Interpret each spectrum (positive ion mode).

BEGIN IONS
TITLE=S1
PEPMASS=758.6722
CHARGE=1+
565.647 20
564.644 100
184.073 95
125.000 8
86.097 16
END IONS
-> Not annotated. RT 16.5 min.

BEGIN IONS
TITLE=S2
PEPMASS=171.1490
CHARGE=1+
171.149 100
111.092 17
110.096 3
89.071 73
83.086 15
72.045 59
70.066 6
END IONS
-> Ion C9H19N2O+, likely [M+H]+ of C9H18N2O; structure open. RT 16.7 min.
Peaks: 171.149 = precursor; 111.092 = C6H11N2+ (C3H8O lost); 110.096 = C7H12N+ (C2H7NO lost); 89.071 = C3H9N2O+ (C6H10 lost); 83.086 = C6H11+ (C3H8N2O lost); 72.045 = C3H6NO+ (C6H13N lost); 70.066 = C4H8N+
Ranked candidates for C9H18N2O [M+H]+: 3-Cyclohexyl-1,1-dimethylurea, CN(C)C(=O)NC1CCCCC1 (0.28); something else (0.72)

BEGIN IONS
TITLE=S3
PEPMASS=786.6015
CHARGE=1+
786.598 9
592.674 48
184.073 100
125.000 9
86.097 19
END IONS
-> [M+H]+ of PC 36:2, C44H84NO8P (rule-based lipid annotation). RT 16.8 min.
Peaks: 786.598 = precursor; 184.073 = C5H15NO4P+; 125.000 = C2H6O4P+; 86.097 = C5H12N+

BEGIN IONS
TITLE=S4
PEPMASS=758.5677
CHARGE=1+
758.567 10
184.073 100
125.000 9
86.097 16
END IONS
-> Lipid: PC 34:2 (C42H80NO8P, [M+H]+). RT 16.8 min.
Peaks: 758.567 = precursor; 184.073 = C5H15NO4P+; 125.000 = C2H6O4P+; 86.097 = C5H12N+

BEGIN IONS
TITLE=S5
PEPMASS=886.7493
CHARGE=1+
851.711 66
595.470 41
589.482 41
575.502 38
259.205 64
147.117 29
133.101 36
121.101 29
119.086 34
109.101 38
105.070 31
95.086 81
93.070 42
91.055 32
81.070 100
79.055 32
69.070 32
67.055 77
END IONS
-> Best ion formula, uncertain: C55H100NO7+. RT 16.6 min.
Peaks: 147.117 = C11H15+; 133.101 = C10H13+; 121.101 = C9H13+; 119.086 = C9H11+; 109.101 = C8H13+; 105.070 = C8H9+; 95.086 = C7H11+; 93.070 = C7H9+; 91.055 = C7H7+; 81.070 = C6H9+; 79.055 = C6H7+; 69.070 = C5H9+; 67.055 = C5H7+

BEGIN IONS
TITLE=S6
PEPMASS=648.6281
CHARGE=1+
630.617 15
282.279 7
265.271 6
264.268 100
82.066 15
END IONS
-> Level 3: Cer 18:1;O2/24:1 | C42H81NO3 | [M+H]+. RT 16.5 min.
Peaks: 82.066 = C5H8N+

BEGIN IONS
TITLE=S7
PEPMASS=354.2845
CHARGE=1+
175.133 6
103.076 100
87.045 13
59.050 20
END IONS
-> Ion C17H40NO6+, likely [M+NH4]+ of C17H36O6; structure open. Class: Organooxygen compounds. RT 16.8 min.
Peaks: 175.133 = C9H19O3+; 103.076 = C5H11O2+; 87.045 = C4H7O2+; 59.050 = C3H7O+
Ranked candidates for C17H36O6 [M+NH4]+: CCCCOCCOCCOCOCCOCCOCCCC (0.42); something else (0.58)

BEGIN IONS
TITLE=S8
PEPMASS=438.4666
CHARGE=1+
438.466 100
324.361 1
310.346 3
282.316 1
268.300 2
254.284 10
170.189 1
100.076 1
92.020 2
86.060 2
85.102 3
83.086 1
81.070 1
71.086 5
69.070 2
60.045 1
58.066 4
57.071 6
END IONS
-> Composition C29H60NO+; not identified further. RT 16.7 min.
Peaks: 438.466 = precursor; 282.316 = C19H40N+; 268.300 = C18H38N+; 254.284 = C17H36N+; 100.076 = C5H10NO+; 86.060 = C4H8NO+; 85.102 = C6H13+; 83.086 = C6H11+; 81.070 = C6H9+; 71.086 = C5H11+; 69.070 = C5H9+; 60.045 = C2H6NO+; 58.066 = C3H8N+; 57.071 = C4H9+

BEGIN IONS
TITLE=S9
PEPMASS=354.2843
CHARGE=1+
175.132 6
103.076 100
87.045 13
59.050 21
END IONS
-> Ion C17H40NO6+, likely [M+NH4]+ of C17H36O6; structure open. RT 16.5 min.
Peaks: 175.132 = C9H19O3+; 103.076 = C5H11O2+; 87.045 = C4H7O2+; 59.050 = C3H7O+
Ranked candidates for C17H36O6 [M+NH4]+: CCCCOCCOCCOCOCCOCCOCCCC (0.42); something else (0.58)

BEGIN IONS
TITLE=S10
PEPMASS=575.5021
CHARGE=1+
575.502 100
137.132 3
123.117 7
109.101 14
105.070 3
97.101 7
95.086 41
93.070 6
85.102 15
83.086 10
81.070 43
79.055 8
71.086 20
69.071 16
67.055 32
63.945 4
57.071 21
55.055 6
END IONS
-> Composition C37H67O4+; not identified further. RT 16.9 min.
Peaks: 575.502 = precursor; 137.132 = C10H17+; 123.117 = C9H15+; 109.101 = C8H13+; 105.070 = C8H9+; 97.101 = C7H13+; 95.086 = C7H11+; 93.070 = C7H9+; 85.102 = C6H13+; 83.086 = C6H11+; 81.070 = C6H9+; 79.055 = C6H7+; 71.086 = C5H11+; 69.071 = C5H9+; 67.055 = C5H7+; 57.071 = C4H9+; 55.055 = C4H7+

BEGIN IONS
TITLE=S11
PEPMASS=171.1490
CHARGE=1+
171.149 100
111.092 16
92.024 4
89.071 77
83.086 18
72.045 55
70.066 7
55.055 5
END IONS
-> Ion C9H19N2O+, likely [M+H]+ of C9H18N2O; structure open. RT 16.8 min.
Peaks: 171.149 = precursor; 111.092 = C6H11N2+ (C3H8O lost); 89.071 = C3H9N2O+ (C6H10 lost); 83.086 = C6H11+ (C3H8N2O lost); 72.045 = C3H6NO+ (C6H13N lost); 70.066 = C4H8N+; 55.055 = C4H7+
Ranked candidates for C9H18N2O [M+H]+: 3-Cyclohexyl-1,1-dimethylurea, CN(C)C(=O)NC1CCCCC1 (0.28); something else (0.72)

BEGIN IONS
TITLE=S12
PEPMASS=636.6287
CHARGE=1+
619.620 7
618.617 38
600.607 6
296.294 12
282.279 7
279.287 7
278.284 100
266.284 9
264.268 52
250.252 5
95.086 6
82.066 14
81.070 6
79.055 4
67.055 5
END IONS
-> Fragments are those of a ceramide. Mass fits Cer 41:1;O2, C41H81NO3, as [M+H]+. Only the total of carbons and double bonds is known. RT 16.8 min.
Peaks: 600.607 = C41H78NO+ (2 H2O lost); 266.284 = C18H36N+; 95.086 = C7H11+; 82.066 = C5H8N+; 81.070 = C6H9+; 79.055 = C6H7+; 67.055 = C5H7+

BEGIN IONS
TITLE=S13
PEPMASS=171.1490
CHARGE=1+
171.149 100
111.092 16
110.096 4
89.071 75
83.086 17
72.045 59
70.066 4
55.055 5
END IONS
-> Ion C9H19N2O+, likely [M+H]+ of C9H18N2O; structure open. RT 16.5 min.
Peaks: 171.149 = precursor; 111.092 = C6H11N2+ (C3H8O lost); 110.096 = C7H12N+ (C2H7NO lost); 89.071 = C3H9N2O+ (C6H10 lost); 83.086 = C6H11+ (C3H8N2O lost); 72.045 = C3H6NO+ (C6H13N lost); 70.066 = C4H8N+; 55.055 = C4H7+
Ranked candidates for C9H18N2O [M+H]+: 3-Cyclohexyl-1,1-dimethylurea, CN(C)C(=O)NC1CCCCC1 (0.28); something else (0.72)

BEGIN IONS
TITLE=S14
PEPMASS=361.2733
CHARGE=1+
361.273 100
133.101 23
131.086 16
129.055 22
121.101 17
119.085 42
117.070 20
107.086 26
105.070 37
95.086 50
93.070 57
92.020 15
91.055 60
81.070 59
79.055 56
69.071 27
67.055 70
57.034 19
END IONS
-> Composition C23H37O3+; not identified further. RT 16.9 min.
Peaks: 361.273 = precursor; 133.101 = C10H13+; 131.086 = C10H11+; 129.055 = C6H9O3+; 121.101 = C9H13+; 119.085 = C9H11+; 117.070 = C9H9+; 107.086 = C8H11+; 105.070 = C8H9+; 95.086 = C7H11+; 93.070 = C7H9+; 91.055 = C7H7+; 81.070 = C6H9+; 79.055 = C6H7+; 69.071 = C5H9+; 67.055 = C5H7+; 57.034 = C3H5O+

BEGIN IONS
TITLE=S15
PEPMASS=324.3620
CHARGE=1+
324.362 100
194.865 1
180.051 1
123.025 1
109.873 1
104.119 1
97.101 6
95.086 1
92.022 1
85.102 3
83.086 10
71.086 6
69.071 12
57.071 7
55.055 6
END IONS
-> Composition C22H46N+; not identified further. Possibly formed in the source. RT 16.8 min.
Peaks: 324.362 = precursor; 97.101 = C7H13+; 95.086 = C7H11+; 85.102 = C6H13+; 83.086 = C6H11+; 71.086 = C5H11+; 69.071 = C5H9+; 57.071 = C4H9+; 55.055 = C4H7+

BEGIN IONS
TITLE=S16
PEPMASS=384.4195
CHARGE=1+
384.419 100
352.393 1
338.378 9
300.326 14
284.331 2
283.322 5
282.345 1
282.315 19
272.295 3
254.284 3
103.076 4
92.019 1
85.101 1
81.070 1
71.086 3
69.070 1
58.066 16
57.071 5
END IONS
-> Composition C25H54NO+; not identified further. RT 16.8 min.
Peaks: 384.419 = precursor; 352.393 = C24H50N+ (CH4O lost); 282.315 = C19H40N+; 272.295 = C17H38NO+; 254.284 = C17H36N+; 85.101 = C6H13+; 81.070 = C6H9+; 71.086 = C5H11+; 69.070 = C5H9+; 58.066 = C3H8N+; 57.071 = C4H9+

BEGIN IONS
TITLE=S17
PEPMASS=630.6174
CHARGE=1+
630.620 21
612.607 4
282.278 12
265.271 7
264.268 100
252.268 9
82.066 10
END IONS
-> Head-group and chain ions give ceramide: Cer 18:1;O2/24:1, C42H81NO3, [M+H-H2O]+. RT 16.6 min.
Peaks: 630.620 = precursor; 82.066 = C5H8N+

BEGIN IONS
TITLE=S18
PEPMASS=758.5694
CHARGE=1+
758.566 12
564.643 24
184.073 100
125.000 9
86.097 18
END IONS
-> phosphatidylcholine; PC 34:2; C42H80NO8P; [M+H]+. RT 16.5 min.
Peaks: 758.566 = precursor; 184.073 = C5H15NO4P+; 125.000 = C2H6O4P+; 86.097 = C5H12N+

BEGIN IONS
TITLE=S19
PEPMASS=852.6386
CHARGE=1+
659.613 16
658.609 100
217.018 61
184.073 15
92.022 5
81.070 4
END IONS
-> Unknown. RT 16.9 min.

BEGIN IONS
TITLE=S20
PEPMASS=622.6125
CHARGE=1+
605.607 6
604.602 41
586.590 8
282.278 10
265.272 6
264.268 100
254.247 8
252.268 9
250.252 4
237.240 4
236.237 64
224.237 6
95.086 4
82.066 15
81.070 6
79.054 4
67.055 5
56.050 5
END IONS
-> Lipid: Cer 40:1;O2 (C40H79NO3, [M+H]+). Only the total of carbons and double bonds is known. RT 16.7 min.
Peaks: 252.268 = C17H34N+; 95.086 = C7H11+; 82.066 = C5H8N+; 81.070 = C6H9+; 79.054 = C6H7+; 67.055 = C5H7+; 56.050 = C3H6N+

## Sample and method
Organism or sample type: Homo sapiens
Mass spectrometer: Q-Exactive MS
Study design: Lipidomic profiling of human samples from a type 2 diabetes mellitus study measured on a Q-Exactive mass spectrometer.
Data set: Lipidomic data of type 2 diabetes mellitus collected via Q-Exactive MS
Tags: metabolomics
Repository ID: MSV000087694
